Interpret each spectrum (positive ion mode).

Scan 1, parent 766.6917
83.9288:239 91.0543:292[C7H7+] 272.0526:338 467.4050:337 493.4298:377 495.4390:958[C31H59O4+] 521.4517:999 549.4848:762[C35H65O4+] 572.3907:344 750.1435:365
Identity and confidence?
[M+NH4]+ of TG 44:1, C47H88O6 (rule-based lipid annotation).

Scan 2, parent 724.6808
59.0606:310 62.0282:111 103.9307:133 113.0356:143 313.2715:999[C19H37O3+] 451.4133:770[C29H55O3+] 689.6407:827[C45H85O4+]
Identity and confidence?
Fragments are those of a diacylglycerol. Mass fits DG 16:0_26:1, C45H86O5, as [M+NH4]+.

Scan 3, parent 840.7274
63.9730:162 112.9100:157 183.9597:185 264.2676:317[C18H34N+] 292.2990:999[C20H38N+] 329.9616:190 369.3351:175[C23H45O3+] 435.2942:201[C22H43O8+] 660.6577:352[C48H84+•] 745.8403:198 789.1726:194 822.7206:254
Identity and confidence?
Level 3: HexCer 44:1;O2 | C50H97NO8 | [M+H]+.

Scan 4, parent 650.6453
60.0445:15 135.1161:11 252.2680:78[C17H34N+] 264.2675:999[C18H34N+] 282.2780:152[C18H36NO+] 368.3882:22 602.6182:30 614.6165:58 632.6312:213[C42H82NO2+]
Best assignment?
ceramide; Cer 18:1;O2/24:0; C42H83NO3; [M+H]+.

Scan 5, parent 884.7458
61.9796:70 68.9656:66 116.9722:92[C3H2O3P+] 127.0828:83 183.9947:75 184.0729:999[C5H15NO4P+] 220.1393:87 313.1542:110[C16H26O4P+] 508.3795:90
Best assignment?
[M+H]+ of PC O-44:2, C52H102NO7P (rule-based lipid annotation).

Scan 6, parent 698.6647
59.0605:121 313.2719:963[C19H37O3+] 404.8458:549 425.3971:671[C27H53O3+] 489.8282:152 502.8232:187 623.0793:119 663.6272:999[C43H83O4+]
Best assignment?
Head-group and chain ions give diacylglycerol: DG 16:0_24:0, C43H84O5, [M+NH4]+.

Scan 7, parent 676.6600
84.1071:47 137.9021:56 141.9869:50 252.2682:91[C17H34N+] 264.2674:999[C18H34N+] 282.2777:82[C18H36NO+] 284.8871:160 292.2986:907[C20H38N+] 310.3116:99 382.8648:588 607.0461:76 640.6395:134[C44H82NO+] 658.6461:325[C44H84NO2+]
What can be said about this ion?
Level 3: Cer 44:2;O2 | C44H85NO3 | [M+H]+.

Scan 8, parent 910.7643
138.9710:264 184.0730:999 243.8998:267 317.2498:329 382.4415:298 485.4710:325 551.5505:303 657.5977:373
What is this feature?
No annotation.

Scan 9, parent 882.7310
76.0586:42 94.1085:44 183.0325:55 184.0728:999[C5H15NO4P+] 274.7921:46 358.1675:46 435.3005:46[C26H44O3P+] 642.9553:55
Best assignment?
Lipid: PC O-44:3 (C52H100NO7P, [M+H]+).

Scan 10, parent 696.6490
263.8618:104 300.0536:96 313.2724:999[C19H37O3+] 423.3824:707[C27H51O3+] 448.6652:107 473.2046:108 524.6867:111 526.7214:105 661.6082:734[C43H81O4+]
Which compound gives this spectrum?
Fragments are those of a diacylglycerol. Mass fits DG 16:0_24:1, C43H82O5, as [M+NH4]+.

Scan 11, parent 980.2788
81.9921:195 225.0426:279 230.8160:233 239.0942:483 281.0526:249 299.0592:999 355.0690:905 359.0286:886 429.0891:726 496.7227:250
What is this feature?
Unassigned.

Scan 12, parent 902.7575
183.0271:70 184.0726:999[C5H15NO4P+] 198.8774:70 299.3342:75 457.1157:79 615.3638:99 723.5906:76[C40H84O8P+] 846.0582:77 902.7493:100[C52H105NO8P+ (precursor)]
Which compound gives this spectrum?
phosphatidylcholine; PC 44:0; C52H104NO8P; [M+H]+. Only the total of carbons and double bonds is known.

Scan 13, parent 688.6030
57.0700:52[C4H9+] 111.9254:42 135.1164:57[C10H15+] 141.9062:47 189.1634:45[C14H21+] 302.0358:41 327.7767:46 369.3498:999[C27H45+] 428.0370:50 447.2706:64 466.5253:50
What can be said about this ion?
Level 3: CE 20:5 | C47H74O2 | [M+NH4]+.

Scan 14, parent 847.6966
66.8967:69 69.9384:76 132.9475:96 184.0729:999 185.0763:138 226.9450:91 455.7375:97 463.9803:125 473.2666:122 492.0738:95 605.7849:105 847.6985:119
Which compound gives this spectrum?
Not annotated.

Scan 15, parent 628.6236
57.0336:45[C3H5O+] 57.0700:94[C4H9+] 71.0854:166[C5H11+] 75.0440:46[C3H7O2+] 85.1009:141[C6H13+] 127.1465:33 283.2008:32 313.2727:999[C19H37O3+] 341.3014:78 426.3446:35 440.4771:42 593.5869:365[C39H77O3+]
Which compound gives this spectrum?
Likely formula C39H78O4 ([M+NH4]+, ion C39H82NO4+). Class: Glycerolipids. (p = 0.99).

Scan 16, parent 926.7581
110.9323:77 184.0730:999[C5H15NO4P+] 236.9911:85 240.9245:147 331.7823:94 386.4352:88 394.2766:87 469.1920:92 766.5852:92
Which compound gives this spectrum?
Lipid: PC 46:2 (C54H104NO8P, [M+H]+).

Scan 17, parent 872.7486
130.9526:118[C3O4P+] 152.8950:132 184.0729:999[C5H15NO4P+] 228.0944:123 259.9091:155 376.6669:176 382.8640:931 554.1049:141 624.9935:156 656.2893:153
What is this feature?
Level 3: PC O-43:1 | C51H102NO7P | [M+H]+.

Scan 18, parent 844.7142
86.0966:13 93.0863:12 184.0728:999[C5H15NO4P+] 329.9827:14 615.2601:13 844.7122:72[C49H99NO7P+ (precursor)]
Annotation?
ether phosphatidylcholine; PC O-41:1; C49H98NO7P; [M+H]+.

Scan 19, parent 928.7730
119.9797:50 139.0845:52 184.0726:999[C5H15NO4P+] 229.2803:57 239.9573:53 635.6121:61 838.1462:66 928.7729:74[C54H107NO8P+ (precursor)]
Annotation?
Lipid: PC 46:1 (C54H106NO8P, [M+H]+).

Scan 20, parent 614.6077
57.0701:211[C4H9+] 71.0854:184[C5H11+] 115.0856:96 191.8581:128 313.2737:287[C19H37O3+] 327.2877:999[C20H39O3+] 432.9933:121 579.5674:415[C38H75O3+] 597.3505:116
What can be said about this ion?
Likely formula C38H76O4 ([M+NH4]+, ion C38H80NO4+). Class: Glycerolipids. (p = 0.97).

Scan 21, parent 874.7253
62.0041:32 184.0728:999[C5H15NO4P+] 266.3214:32 367.3869:35 735.8733:39 874.7151:56[C50H101NO8P+ (precursor)]
What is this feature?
Level 3: PC 42:0 | C50H100NO8P | [M+H]+.

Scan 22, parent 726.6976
59.0608:71 239.2352:64[C16H31O+] 313.2728:855[C19H37O3+] 341.3044:102[C21H41O3+] 425.3965:101[C27H53O3+] 453.4291:650[C29H57O3+] 691.6586:999[C45H87O4+]
What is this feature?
DG 16:0_26:0, C45H88O5, [M+NH4]+; diacylglycerol by its class-specific fragments. The spectrum gives chain length, not branching or attachment site.

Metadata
Organism or sample type: Homo sapiens
Instrument: Thermo Q Exactive Orbitrap
Study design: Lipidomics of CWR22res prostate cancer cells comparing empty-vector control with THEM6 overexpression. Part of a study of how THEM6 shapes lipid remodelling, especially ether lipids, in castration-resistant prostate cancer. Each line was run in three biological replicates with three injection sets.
Material: prostate cancer cells
Genotype: THEM6 overexpression
Strain: CWR22res
Extract: butanol-methanol 1:1
Sample: condition: CWR22res_T6_OE
Dataset: THEM6-mediated lipid remodelling sustains stress resistance in cancer (Part 3)
Accession: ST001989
